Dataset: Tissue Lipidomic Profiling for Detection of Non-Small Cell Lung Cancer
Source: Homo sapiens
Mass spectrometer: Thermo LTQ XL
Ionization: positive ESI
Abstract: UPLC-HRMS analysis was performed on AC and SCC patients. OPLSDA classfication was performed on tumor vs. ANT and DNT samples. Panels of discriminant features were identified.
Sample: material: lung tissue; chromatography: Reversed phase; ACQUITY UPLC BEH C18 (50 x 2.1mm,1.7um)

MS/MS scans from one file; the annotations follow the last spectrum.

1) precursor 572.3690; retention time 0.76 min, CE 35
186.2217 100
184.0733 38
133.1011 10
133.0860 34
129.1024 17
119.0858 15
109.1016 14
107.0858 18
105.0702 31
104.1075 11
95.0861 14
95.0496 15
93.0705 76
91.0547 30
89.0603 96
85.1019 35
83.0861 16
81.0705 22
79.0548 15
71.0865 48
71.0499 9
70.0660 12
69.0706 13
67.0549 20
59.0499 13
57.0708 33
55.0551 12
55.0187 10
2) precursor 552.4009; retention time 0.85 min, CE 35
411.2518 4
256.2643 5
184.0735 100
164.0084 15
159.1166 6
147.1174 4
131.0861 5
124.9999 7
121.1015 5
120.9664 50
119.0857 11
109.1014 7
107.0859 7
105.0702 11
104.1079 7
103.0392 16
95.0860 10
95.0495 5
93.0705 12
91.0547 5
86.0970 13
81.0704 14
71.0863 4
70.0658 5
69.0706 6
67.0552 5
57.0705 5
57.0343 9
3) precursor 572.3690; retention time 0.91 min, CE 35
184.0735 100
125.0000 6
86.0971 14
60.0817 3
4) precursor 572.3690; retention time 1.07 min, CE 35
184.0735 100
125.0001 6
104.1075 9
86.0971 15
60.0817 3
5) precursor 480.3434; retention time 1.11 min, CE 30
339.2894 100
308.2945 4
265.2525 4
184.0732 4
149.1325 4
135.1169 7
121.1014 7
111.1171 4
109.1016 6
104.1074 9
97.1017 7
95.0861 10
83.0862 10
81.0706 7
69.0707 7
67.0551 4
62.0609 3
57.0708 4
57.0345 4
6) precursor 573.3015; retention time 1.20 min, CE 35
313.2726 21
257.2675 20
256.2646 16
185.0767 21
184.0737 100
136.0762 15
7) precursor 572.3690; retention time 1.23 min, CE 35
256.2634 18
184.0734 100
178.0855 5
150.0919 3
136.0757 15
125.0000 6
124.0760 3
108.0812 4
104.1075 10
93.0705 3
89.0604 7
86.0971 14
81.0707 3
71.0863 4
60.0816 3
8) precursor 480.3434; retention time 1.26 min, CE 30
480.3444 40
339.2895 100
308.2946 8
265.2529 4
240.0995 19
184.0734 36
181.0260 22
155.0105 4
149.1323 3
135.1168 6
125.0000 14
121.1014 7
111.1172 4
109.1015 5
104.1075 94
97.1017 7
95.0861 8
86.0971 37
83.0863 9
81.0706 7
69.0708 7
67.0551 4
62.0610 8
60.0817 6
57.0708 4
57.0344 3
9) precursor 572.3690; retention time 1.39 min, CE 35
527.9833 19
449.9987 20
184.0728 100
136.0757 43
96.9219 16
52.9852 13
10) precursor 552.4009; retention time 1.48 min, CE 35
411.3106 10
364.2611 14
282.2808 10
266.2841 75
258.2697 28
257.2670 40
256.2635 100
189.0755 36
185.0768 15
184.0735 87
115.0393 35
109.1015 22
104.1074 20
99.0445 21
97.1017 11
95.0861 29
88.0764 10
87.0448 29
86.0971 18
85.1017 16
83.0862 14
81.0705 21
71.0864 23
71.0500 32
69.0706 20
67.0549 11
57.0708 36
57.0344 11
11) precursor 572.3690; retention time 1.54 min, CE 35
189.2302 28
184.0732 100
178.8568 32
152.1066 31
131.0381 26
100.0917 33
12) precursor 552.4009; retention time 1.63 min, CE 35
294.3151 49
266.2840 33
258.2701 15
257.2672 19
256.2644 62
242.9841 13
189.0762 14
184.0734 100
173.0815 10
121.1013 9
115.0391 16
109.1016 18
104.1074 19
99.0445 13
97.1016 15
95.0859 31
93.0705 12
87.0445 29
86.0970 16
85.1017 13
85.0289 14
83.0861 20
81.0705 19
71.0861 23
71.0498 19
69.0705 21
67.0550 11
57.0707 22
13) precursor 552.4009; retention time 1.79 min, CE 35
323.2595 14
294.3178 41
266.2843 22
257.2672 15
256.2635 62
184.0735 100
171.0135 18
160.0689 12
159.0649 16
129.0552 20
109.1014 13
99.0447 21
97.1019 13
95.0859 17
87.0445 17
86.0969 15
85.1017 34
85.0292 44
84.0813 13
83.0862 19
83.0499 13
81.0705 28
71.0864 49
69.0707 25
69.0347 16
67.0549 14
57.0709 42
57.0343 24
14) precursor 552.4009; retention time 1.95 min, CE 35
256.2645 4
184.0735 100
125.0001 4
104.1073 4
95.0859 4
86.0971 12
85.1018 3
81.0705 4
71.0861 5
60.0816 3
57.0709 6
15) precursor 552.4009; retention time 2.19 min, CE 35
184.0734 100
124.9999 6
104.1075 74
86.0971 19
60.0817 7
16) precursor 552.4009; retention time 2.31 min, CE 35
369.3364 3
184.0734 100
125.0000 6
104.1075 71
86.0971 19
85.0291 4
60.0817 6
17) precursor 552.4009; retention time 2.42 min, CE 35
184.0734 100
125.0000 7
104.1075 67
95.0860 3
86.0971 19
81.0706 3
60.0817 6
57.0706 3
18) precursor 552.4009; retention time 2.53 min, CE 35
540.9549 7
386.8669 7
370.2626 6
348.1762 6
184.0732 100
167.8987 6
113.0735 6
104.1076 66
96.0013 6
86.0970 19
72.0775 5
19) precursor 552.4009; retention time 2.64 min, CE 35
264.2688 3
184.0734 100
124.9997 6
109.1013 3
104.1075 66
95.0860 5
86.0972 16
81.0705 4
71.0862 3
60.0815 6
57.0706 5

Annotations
1 (572.3690): [M+H]+ of LPC 22:4, C30H54NO7P (rule-based lipid annotation). The chain is known only by its carbons and double bonds.
Assigned peaks: 55.0187 C3H3O+ | 55.0551 C4H7+ | 57.0708 C4H9+ | 59.0499 C3H7O+ | 67.0549 C5H7+ | 69.0706 C5H9+ | 70.0660 C4H8N+ | 71.0499 C4H7O+ | 79.0548 C6H7+ | 81.0705 C6H9+ | 83.0861 C6H11+ | 85.1019 C6H13+ | 91.0547 C7H7+ | 93.0705 C7H9+ | 95.0496 C6H7O+ | 95.0861 C7H11+ | 104.1075 C5H14NO+ | 105.0702 C8H9+ | 107.0858 C8H11+ | 109.1016 C8H13+ | 119.0858 C9H11+ | 133.1011 C10H13+ | 184.0733 C5H15NO4P+ | 186.2217 C12H28N+
2 (552.4009): Lipid: LPC 20:0 (C28H58NO7P, [M+H]+). Branching and the place of the chain on the backbone are not determined.
Assigned peaks: 57.0343 C3H5O+ | 57.0705 C4H9+ | 69.0706 C5H9+ | 70.0658 C4H8N+ | 71.0863 C5H11+ | 81.0704 C6H9+ | 86.0970 C5H12N+ | 91.0547 C7H7+ | 93.0705 C7H9+ | 95.0495 C6H7O+ | 95.0860 C7H11+ | 103.0392 C4H7O3+ | 105.0702 C8H9+ | 107.0859 C8H11+ | 109.1014 C8H13+ | 119.0857 C9H11+ | 121.1015 C9H13+ | 124.9999 C2H6O4P+ | 131.0861 C10H11+ | 147.1174 C11H15+ | 159.1166 C12H15+ | 184.0735 C5H15NO4P+ | 256.2643 C16H34NO+ | 411.2518 C19H40O7P+
3 (572.3690): Lipid: LPC 22:4 (C30H54NO7P, [M+H]+).
Assigned peaks: 86.0971 C5H12N+ | 125.0000 C2H6O4P+ | 184.0735 C5H15NO4P+
4 (572.3690): No annotation.
5 (480.3434): Composition C24H51NO6P+; not identified further. Class: Glycerophospholipids.
Assigned peaks: 57.0708 C4H9+ | 67.0551 C5H7+ | 69.0707 C5H9+ | 81.0706 C6H9+ | 83.0862 C6H11+ | 95.0861 C7H11+ | 97.1017 C7H13+ | 104.1074 C5H14NO+ | 109.1016 C8H13+ | 111.1171 C8H15+ | 121.1014 C9H13+ | 135.1169 C10H15+ | 265.2525 C18H33O+ | 308.2945 C20H38NO+ | 339.2894 C21H39O3+
6 (573.3015): Unassigned.
7 (572.3690): lysophosphatidylcholine; LPC 22:4; C30H54NO7P; [M+H]+.
Assigned peaks: 86.0971 C5H12N+ | 104.1075 C5H14NO+ | 108.0812 C7H10N+ | 125.0000 C2H6O4P+ | 136.0757 C8H10NO+ | 178.0855 C10H12NO2+ | 184.0734 C5H15NO4P+ | 256.2634 C16H34NO+
8 (480.3434): Likely formula C24H50NO6P ([M+H]+, ion C24H51NO6P+). Class: Glycerophospholipids.
Assigned peaks: 60.0817 C3H10N+ | 67.0551 C5H7+ | 69.0708 C5H9+ | 81.0706 C6H9+ | 83.0863 C6H11+ | 86.0971 C5H12N+ | 95.0861 C7H11+ | 97.1017 C7H13+ | 104.1075 C5H14NO+ | 109.1015 C8H13+ | 111.1172 C8H15+ | 121.1014 C9H13+ | 125.0000 C2H6O4P+ | 135.1168 C10H15+ | 181.0260 C5H10O5P+ | 184.0734 C5H15NO4P+ | 240.0995 C8H19NO5P+ | 308.2946 C20H38NO+ | 339.2895 C21H39O3+ | 480.3444 C24H51NO6P+ (precursor)
9 (572.3690): Composition C28H56NNaO7P+; not identified further. Class: Glycerophospholipids. Another ion of the same compound would help confirm this.
Assigned peaks: 136.0757 C8H10NO+
10 (552.4009): lysophosphatidylcholine; LPC 20:0; C28H58NO7P; [M+H]+.
Assigned peaks: 57.0344 C3H5O+ | 67.0549 C5H7+ | 69.0706 C5H9+ | 71.0500 C4H7O+ | 71.0864 C5H11+ | 81.0705 C6H9+ | 83.0862 C6H11+ | 85.1017 C6H13+ | 86.0971 C5H12N+ | 87.0448 C4H7O2+ | 88.0764 C4H10NO+ | 95.0861 C7H11+ | 97.1017 C7H13+ | 99.0445 C5H7O2+ | 104.1074 C5H14NO+ | 109.1015 C8H13+ | 115.0393 C5H7O3+ | 184.0735 C5H15NO4P+ | 256.2635 C16H34NO+ | 266.2841 C18H36N+ | 364.2611 C18H39NO4P+
11 (572.3690): Composition C28H56NNaO7P+; not identified further. Class: Glycerophospholipids. Another ion of the same compound would help confirm this.
Assigned peaks: 152.1066 C9H14NO+
12 (552.4009): lysophosphatidylcholine; LPC 20:0; C28H58NO7P; [M+H]+.
Assigned peaks: 57.0707 C4H9+ | 67.0550 C5H7+ | 69.0705 C5H9+ | 71.0498 C4H7O+ | 71.0861 C5H11+ | 81.0705 C6H9+ | 83.0861 C6H11+ | 85.0289 C4H5O2+ | 85.1017 C6H13+ | 86.0970 C5H12N+ | 87.0445 C4H7O2+ | 93.0705 C7H9+ | 95.0859 C7H11+ | 97.1016 C7H13+ | 99.0445 C5H7O2+ | 104.1074 C5H14NO+ | 109.1016 C8H13+ | 115.0391 C5H7O3+ | 121.1013 C9H13+ | 173.0815 C8H13O4+ | 184.0734 C5H15NO4P+ | 256.2644 C16H34NO+ | 266.2840 C18H36N+ | 294.3151 C20H40N+
13 (552.4009): lysophosphatidylcholine; LPC 20:0; C28H58NO7P; [M+H]+.
Assigned peaks: 57.0343 C3H5O+ | 67.0549 C5H7+ | 69.0707 C5H9+ | 71.0864 C5H11+ | 81.0705 C6H9+ | 83.0499 C5H7O+ | 83.0862 C6H11+ | 84.0813 C5H10N+ | 85.0292 C4H5O2+ | 85.1017 C6H13+ | 86.0969 C5H12N+ | 87.0445 C4H7O2+ | 95.0859 C7H11+ | 97.1019 C7H13+ | 99.0447 C5H7O2+ | 109.1014 C8H13+ | 129.0552 C6H9O3+ | 159.0649 C7H11O4+ | 184.0735 C5H15NO4P+ | 256.2635 C16H34NO+ | 266.2843 C18H36N+
14 (552.4009): LPC 20:0, C28H58NO7P, [M+H]+; lysophosphatidylcholine by its class-specific fragments.
Assigned peaks: 71.0861 C5H11+ | 86.0971 C5H12N+ | 104.1073 C5H14NO+ | 125.0001 C2H6O4P+ | 184.0735 C5H15NO4P+
15 (552.4009): Level 3: LPC 20:0 | C28H58NO7P | [M+H]+.
Assigned peaks: 60.0817 C3H10N+ | 86.0971 C5H12N+ | 104.1075 C5H14NO+ | 124.9999 C2H6O4P+ | 184.0734 C5H15NO4P+
16 (552.4009): LPC 20:0, C28H58NO7P, [M+H]+; lysophosphatidylcholine by its class-specific fragments. The spectrum gives chain length, not branching or attachment site.
Assigned peaks: 60.0817 C3H10N+ | 86.0971 C5H12N+ | 104.1075 C5H14NO+ | 125.0000 C2H6O4P+ | 184.0734 C5H15NO4P+
17 (552.4009): Lipid: LPC 20:0 (C28H58NO7P, [M+H]+). The spectrum gives chain length, not branching or attachment site.
Assigned peaks: 60.0817 C3H10N+ | 86.0971 C5H12N+ | 104.1075 C5H14NO+ | 125.0000 C2H6O4P+ | 184.0734 C5H15NO4P+
18 (552.4009): Lipid: LPC 20:0 (C28H58NO7P, [M+H]+).
Assigned peaks: 86.0970 C5H12N+ | 104.1076 C5H14NO+ | 184.0732 C5H15NO4P+
19 (552.4009): Level 3: LPC 20:0 | C28H58NO7P | [M+H]+.
Assigned peaks: 57.0706 C4H9+ | 60.0815 C3H10N+ | 81.0705 C6H9+ | 86.0972 C5H12N+ | 95.0860 C7H11+ | 104.1075 C5H14NO+ | 124.9997 C2H6O4P+ | 184.0734 C5H15NO4P+
